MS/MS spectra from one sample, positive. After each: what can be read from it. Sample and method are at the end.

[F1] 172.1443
pk 56.0499 25 <C3H6N+ (C5H12N2O lost)>
pk 60.0560 4
pk 67.0544 4 <C5H7+ (C3H11N3O lost)>
pk 69.0700 6 <C5H9+ (C3H9N3O lost)>
pk 70.0654 4
pk 85.0285 4
pk 85.0398 3
pk 95.0855 20 <C7H11+ (CH7N3O lost)>
pk 98.0601 2
pk 109.1012 8
pk 112.1120 28 <C7H14N+ (CH4N2O lost)>
pk 113.0959 3
pk 119.0857 2
pk 130.0865 3
pk 130.1226 31 <C7H16NO+ (CH2N2 lost)>
pk 130.9664 3
pk 137.0963 2
pk 148.9770 10
pk 154.1228 22
pk 154.1343 4 <C8H16N3+ (H2O lost)>
pk 155.1178 100 <C8H15N2O+ (NH3 lost)>
pk 172.1447 40 <C8H18N3O+ precursor>
ID: The ion is C8H18N3O+. Observed at 0.6 min.

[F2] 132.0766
pk 55.0547 4
pk 55.9350 4
pk 58.0656 12 <C3H8N+ (CH2N2O2 lost)>
pk 60.0561 52
pk 62.9294 3
pk 72.9374 51
pk 73.0286 7 <C3H5O2+ (CH5N3 lost)>
pk 86.0350 77
pk 86.0964 35
pk 89.0420 20
pk 90.0550 2
pk 90.9033 19
pk 90.9477 34
pk 99.0033 8
pk 104.0454 100
pk 108.9581 10
pk 113.9636 27
pk 115.0503 2
pk 117.0573 2
pk 122.0195 19
pk 130.0650 3
pk 132.0760 40 <C4H10N3O2+ precursor>
ID: Ion C4H10N3O2+, likely [M+H]+ of C4H9N3O2; structure open. Class: Carboxylic acids and derivatives. Observed at 0.4 min.
Chance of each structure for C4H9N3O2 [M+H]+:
- 0.07 CCOC(=O)NN=NC (in silico)
- 0.04 ethyl N-(diaminomethylidene)carbamate, CCOC(=O)N=C(N)N
- 0.03 CCOC(=O)NC=NN (in silico)
- 0.86 none of these

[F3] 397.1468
pk 60.0560 25
pk 61.0596 2
pk 109.0657 2 <C7H9O+>
pk 163.9741 2
pk 172.1330 5
pk 173.1367 3
pk 185.0421 5 <C6H10NaO5+>
pk 214.1548 6
pk 215.1579 9
pk 234.0868 12 <C11H15NaO4+•>
pk 235.0945 17 <C11H16NaO4+ (C6H10O5 lost)>
pk 397.1460 100 <C17H26NaO9+ precursor>
ID: Ion C17H26NaO9+, likely [M+Na]+ of C17H26O9; structure open. Observed at 2.1 min.
Chance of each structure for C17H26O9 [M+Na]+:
- 0.10 Dihydrosyringin, COc1cc(CCCO)cc(OC)c1OC1OC(CO)C(O)C(O)C1O
- 0.90 none of these

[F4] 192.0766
pk 56.0499 1
pk 121.0630 1
pk 149.0579 10 <C7H7N3O+•>
pk 150.0662 43 <C7H8N3O+ (C2H2O lost)>
pk 164.0810 2
pk 168.9191 2
pk 186.9294 6
pk 192.0766 100 <C9H10N3O2+ precursor>
ID: The ion is C9H10N3O2+. Observed at 0.5 min.

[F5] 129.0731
pk 55.0547 5 <C4H7+ (C3H6S lost)>
pk 57.0704 4
pk 58.9954 2
pk 61.0110 1
pk 67.0545 13 <C5H7+ (C2H6S lost)>
pk 69.0702 16 <C5H9+ (C2H4S lost)>
pk 69.9343 2
pk 73.0109 12 <C3H5S+ (C4H8 lost)>
pk 74.0965 4
pk 75.0266 2
pk 85.0107 1
pk 87.0263 100 <C4H7S+ (C3H6 lost)>
pk 88.9524 1
pk 93.0698 4
pk 95.0855 43 <C7H11+ (H2S lost)>
pk 97.0075 4
pk 101.0419 1
pk 105.9549 1
pk 112.8865 1
pk 123.9657 2
pk 129.0732 26 <C7H13S+ precursor>
ID: The ion is C7H13S+. Observed at 1.5 min.

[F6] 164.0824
pk 61.0401 7
pk 90.9476 1
pk 95.0489 2
pk 105.0335 100 <C7H5O+ (CH5N3 lost)>
pk 106.0368 22
pk 113.9635 2
pk 122.0601 5 <C7H8NO+ (CH2N2 lost)>
pk 123.0800 2
pk 131.9744 1
pk 164.0810 15 <C8H10N3O+ precursor>
ID: Ion C8H10N3O+, likely [M+H]+ of C8H9N3O; structure open. Class: Benzene and substituted derivatives. Observed at 1.1 min.
Chance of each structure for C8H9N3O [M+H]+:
- 0.48 N-(diaminomethylidene)benzamide, NC(N)=NC(=O)c1ccccc1
- 0.52 none of these

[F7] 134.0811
pk 58.0656 71 <C3H8N+ (C2H4O3 lost)>
pk 62.0604 27 <C2H8NO+ (C3H4O2 lost)>
pk 63.0267 1
pk 70.0654 1
pk 72.0810 18 <C4H10N+ (CH2O3 lost)>
pk 73.0286 7 <C3H5O2+ (C2H7NO lost)>
pk 74.0602 1
pk 86.0966 1
pk 116.0706 19 <C5H10NO2+ (H2O lost)>
pk 117.0784 18
pk 134.0811 100 <C5H12NO3+ precursor>
ID: The ion is C5H12NO3+. Observed at 0.3 min.

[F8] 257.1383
pk 56.0499 5
pk 57.0340 8 <C3H5O+>
pk 60.0560 18
pk 75.0445 8 <C3H7O2+ (C10H14O3 lost)>
pk 85.0510 7
pk 86.0350 35
pk 86.0714 6
pk 91.0544 6 <C7H7+ (C6H14O5 lost)>
pk 105.0699 16 <C8H9+ (C5H12O5 lost)>
pk 126.1279 7
pk 133.0647 64 <C9H9O+ (C4H12O4 lost)>
pk 137.0597 100 <C8H9O2+ (C5H12O3 lost)>
pk 154.1226 57
pk 155.1258 10
pk 163.0753 6 <C10H11O2+ (C3H10O3 lost)>
pk 165.0910 35 <C10H13O2+ (C3H8O3 lost)>
pk 172.1330 44
pk 173.1363 22
pk 183.1016 6 <C10H15O3+ (C3H6O2 lost)>
pk 196.1442 8
pk 239.1283 6 <C13H19O4+ (H2O lost)>
pk 239.1499 4
ID: Ion C13H21O5+, likely [M+H]+ of C13H20O5; structure open. Observed at 2.3 min.
Chance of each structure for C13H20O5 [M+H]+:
- 0.49 2-[4-(3-Hydroxypropyl)-2-methoxyphenoxy]-1,3-propanediol, COc1cc(CCCO)ccc1OC(CO)CO
- 0.51 none of these

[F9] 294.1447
pk 60.0558 13
pk 72.0558 6
pk 96.0556 57 <C4H6N3+ (C10H14O4 lost)>
pk 97.0635 21
pk 98.0713 39 <C4H8N3+ (C10H12O4 lost)>
pk 110.0711 14 <C5H8N3+ (C9H12O4 lost)>
pk 114.0659 7 <C4H8N3O+ (C10H12O3 lost)>
pk 115.0740 39
pk 151.0749 8 <C9H11O2+ (C5H9N3O2 lost)>
pk 151.1953 5
pk 294.1446 100 <C14H20N3O4+ precursor>
ID: Best ion formula, uncertain: C14H20N3O4+. Observed at 1.9 min.

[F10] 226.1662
pk 60.0561 100
pk 79.0546 5 <C6H7+ (C4H13N5O lost)>
pk 81.0701 3
pk 85.0509 11
pk 86.0716 3
pk 99.0805 3
pk 107.0857 7
pk 108.0806 2
pk 109.0647 2
pk 124.1121 4
pk 125.0963 5
pk 128.0927 4
pk 131.0855 5
pk 142.1225 8 <C8H16NO+ (C2H4N4 lost)>
pk 149.0963 5
pk 166.1226 5
pk 167.0708 3
pk 167.1065 3
pk 194.1285 3
pk 208.1439 7
pk 209.1395 10 <C10H17N4O+ (NH3 lost)>
pk 226.1682 48 <C10H20N5O+ precursor>
ID: The ion is C10H20N5O+. Observed at 2.0 min.

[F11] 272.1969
pk 58.0655 2 <C3H8N+>
pk 60.0560 18
pk 86.0714 4 <C3H8N3+ (C10H18O3 lost)>
pk 94.0652 3 <C6H8N+ (C7H18N2O3 lost)>
pk 95.0490 12 <C6H7O+ (C7H19N3O2 lost)>
pk 98.0711 3 <C4H8N3+ (C9H18O3 lost)>
pk 109.0649 3 <C7H9O+ (C6H17N3O2 lost)>
pk 109.1015 3 <C8H13+ (C5H13N3O3 lost)>
pk 124.0868 2 <C6H10N3+ (C7H16O3 lost)>
pk 127.1116 4 <C8H15O+ (C5H11N3O2 lost)>
pk 136.0869 24 <C7H10N3+ (C6H16O3 lost)>
pk 137.0964 5 <C9H13O+ (C4H13N3O2 lost)>
pk 155.1067 3 <C9H15O2+ (C4H11N3O lost)>
pk 163.1116 2 <C11H15O+ (C2H11N3O2 lost)>
pk 180.1384 2 <C11H18NO+ (C2H8N2O2 lost)>
pk 181.1221 8 <C11H17O2+ (C2H9N3O lost)>
pk 195.1371 2 <C12H19O2+ (CH7N3O lost)>
pk 204.1498 3 <C12H18N3+ (CH8O3 lost)>
pk 222.1597 25 <C12H20N3O+ (CH6O2 lost)>
pk 240.1704 33 <C12H22N3O2+ (CH4O lost)>
pk 254.1567 4
pk 272.1968 100 <C13H26N3O3+ precursor>
ID: Formula C13H25N3O3 ([M+H]+), rings plus double bonds: 3. No structure assigned. Observed at 2.4 min.

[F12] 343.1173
pk 69.0337 5 <C4H5O+>
pk 81.0337 14 <C5H5O+>
pk 109.0284 8 <C6H5O2+>
pk 155.0704 8 <C8H11O3+ (C11H8O3 lost)>
pk 181.0493 100 <C9H9O4+ (C10H10O2 lost)>
pk 199.0610 8 <C9H11O5+ (C10H8O lost)>
pk 221.7489 6
pk 226.8226 6
pk 325.0916 10
pk 343.1149 22 <C19H19O6+ precursor>
ID: Formula only (level 4): C19H18O6, [M+H]+. Observed at 1.7 min.

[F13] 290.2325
pk 60.0561 3
pk 73.0287 8 <C3H5O2+>
pk 81.0700 2 <C6H9+>
pk 84.0811 2 <C5H10N+>
pk 102.0915 28 <C5H12NO+ (C10H20O3 lost)>
pk 106.0862 12 <C4H12NO2+ (C11H20O2 lost)>
pk 123.1168 5 <C9H15+ (C6H17NO4 lost)>
pk 146.1174 31 <C7H16NO2+ (C8H16O2 lost)>
pk 150.1117 2 <C6H16NO3+ (C9H16O lost)>
pk 172.1319 3
pk 190.1438 9 <C9H20NO3+ (C6H12O lost)>
pk 240.9615 2
pk 270.3323 3
pk 284.1613 3
pk 290.2323 100 <C15H32NO4+ precursor>
ID: The ion is C15H32NO4+. Observed at 0.6 min.

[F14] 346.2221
pk 59.9077 5
pk 63.9715 5
pk 66.0721 6
pk 80.9751 5
pk 81.0701 7 <C6H9+>
pk 102.0913 100 <C5H12NO+>
pk 112.1257 7
pk 123.1167 20 <C9H15+>
pk 253.1426 8 <C14H21O4+ (C3H11NO2 lost)>
pk 304.3755 7
pk 346.2230 49 <C17H32NO6+ precursor>
ID: Ion C17H32NO6+, likely [M+H]+ of C17H31NO6; structure open. Observed at 0.8 min.
Chance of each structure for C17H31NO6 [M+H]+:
- 0.16 CC1(C)CC(OC(=O)CCC(=O)OCCO)CC(C)(C)N1CCO (in silico)
- 0.05 CC1(C)CC(OCCOC(=O)CCC(=O)O)CC(C)(C)N1CCO (in silico)
- 0.79 none of these

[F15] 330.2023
pk 60.0561 16
pk 61.0401 6
pk 70.0654 46 <C4H8N+>
pk 85.0398 20 <C3H5N2O+>
pk 95.0855 4
pk 99.0547 3
pk 100.0501 4 <C3H6N3O+>
pk 116.0706 44 <C5H10NO2+>
pk 137.0706 26 <C7H9N2O+ (C8H19NO4 lost)>
pk 154.1226 13 <C9H16NO+ (C6H12N2O4 lost)>
pk 155.1064 13 <C9H15O2+ (C6H13N3O3 lost)>
pk 160.0718 9 <C5H10N3O3+ (C10H18O2 lost)>
pk 182.0920 22 <C8H12N3O2+ (C7H16O3 lost)>
pk 197.1283 14 <C10H17N2O2+ (C5H11NO3 lost)>
pk 200.1027 100 <C8H14N3O3+ (C7H14O2 lost)>
pk 215.1393 28 <C10H19N2O3+ (C5H9NO2 lost)>
pk 249.1588 6 <C14H21N2O2+ (CH7NO3 lost)>
pk 298.1735 5
pk 312.1926 14 <C15H26N3O4+ (H2O lost)>
pk 330.2019 65 <C15H28N3O5+ precursor>
ID: The ion is C15H28N3O5+. Class: Carboxylic acids and derivatives. Observed at 2.1 min.

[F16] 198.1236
pk 60.0560 20
pk 94.0653 7 <C6H8N+ (C3H8N2O2 lost)>
pk 96.0554 4 <C4H6N3+ (C5H10O2 lost)>
pk 96.0806 8 <C6H10N+ (C3H6N2O2 lost)>
pk 97.0645 3
pk 98.0348 4 <C3H4N3O+ (C6H12O lost)>
pk 110.0722 3
pk 110.0966 7 <C7H12N+ (C2H4N2O2 lost)>
pk 111.0802 4
pk 136.0872 6 <C7H10N3+ (C2H6O2 lost)>
pk 138.0913 89 <C8H12NO+ (CH4N2O lost)>
pk 139.0754 9 <C8H11O2+ (CH5N3 lost)>
pk 140.0819 4 <C6H10N3O+ (C3H6O lost)>
pk 154.0969 3
pk 156.1023 19 <C8H14NO2+ (CH2N2 lost)>
pk 156.1375 4
pk 162.1027 11 <C9H12N3+ (2 H2O lost)>
pk 162.1611 4
pk 166.0975 4 <C8H12N3O+ (CH4O lost)>
pk 170.1279 5 <C8H16N3O+ (CO lost)>
pk 180.1131 60 <C9H14N3O+ (H2O lost)>
pk 198.1228 100 <C9H16N3O2+ precursor>
ID: The ion is C9H16N3O2+. Observed at 0.5 min.

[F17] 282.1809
pk 60.0560 4
pk 70.0654 57 <C4H8N+>
pk 79.0544 3
pk 81.0336 4 <C5H5O+>
pk 82.0370 2
pk 97.0396 46 <C4H5N2O+ (C10H19NO2 lost)>
pk 107.0856 6 <C8H11+ (C6H13N3O3 lost)>
pk 116.0705 34 <C5H10NO2+ (C9H14N2O lost)>
pk 124.1120 11 <C8H14N+ (C6H10N2O3 lost)>
pk 167.1178 100 <C9H15N2O+ (C5H9NO2 lost)>
pk 191.0699 6
pk 195.0760 2
pk 210.0851 2
pk 219.1496 7 <C13H19N2O+ (CH5NO2 lost)>
pk 221.0783 2
pk 222.0842 3
pk 223.0965 12
pk 250.1181 5
pk 264.0934 7
pk 264.1703 6 <C14H22N3O2+ (H2O lost)>
pk 265.1537 3
pk 282.1815 32 <C14H24N3O3+ precursor>
ID: Best ion formula, uncertain: C14H24N3O3+. Observed at 2.2 min.

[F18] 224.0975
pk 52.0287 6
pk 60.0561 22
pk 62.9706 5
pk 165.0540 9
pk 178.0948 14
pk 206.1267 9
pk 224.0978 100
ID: Unknown. Observed at 1.3 min.

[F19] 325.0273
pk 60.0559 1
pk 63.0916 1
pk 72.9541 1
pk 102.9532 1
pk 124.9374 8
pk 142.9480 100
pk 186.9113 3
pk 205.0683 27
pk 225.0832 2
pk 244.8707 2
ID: No confident match or formula. Observed at 0.4 min.

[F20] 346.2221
pk 60.0561 7
pk 62.0605 6 <C2H8NO+>
pk 81.0701 6 <C6H9+>
pk 84.0811 4 <C5H10N+>
pk 102.0913 100 <C5H12NO+>
pk 106.0861 7 <C4H12NO2+>
pk 123.1167 25 <C9H15+>
pk 145.0500 8 <C6H9O4+>
pk 146.1174 24 <C7H16NO2+>
pk 146.8432 7
pk 151.1004 5
pk 188.9697 5
pk 210.8636 6
pk 333.1425 5
pk 346.2230 71 <C17H32NO6+ precursor>
ID: Ion C17H32NO6+, likely [M+H]+ of C17H31NO6; structure open. Observed at 1.2 min.
Chance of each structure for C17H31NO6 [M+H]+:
- 0.16 CC1(C)CC(OC(=O)CCC(=O)OCCO)CC(C)(C)N1CCO (in silico)
- 0.05 CC1(C)CC(OCCOC(=O)CCC(=O)O)CC(C)(C)N1CCO (in silico)
- 0.79 none of these

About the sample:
Source given for the study: environmental samples
Acquired on: Q Exactive
Sample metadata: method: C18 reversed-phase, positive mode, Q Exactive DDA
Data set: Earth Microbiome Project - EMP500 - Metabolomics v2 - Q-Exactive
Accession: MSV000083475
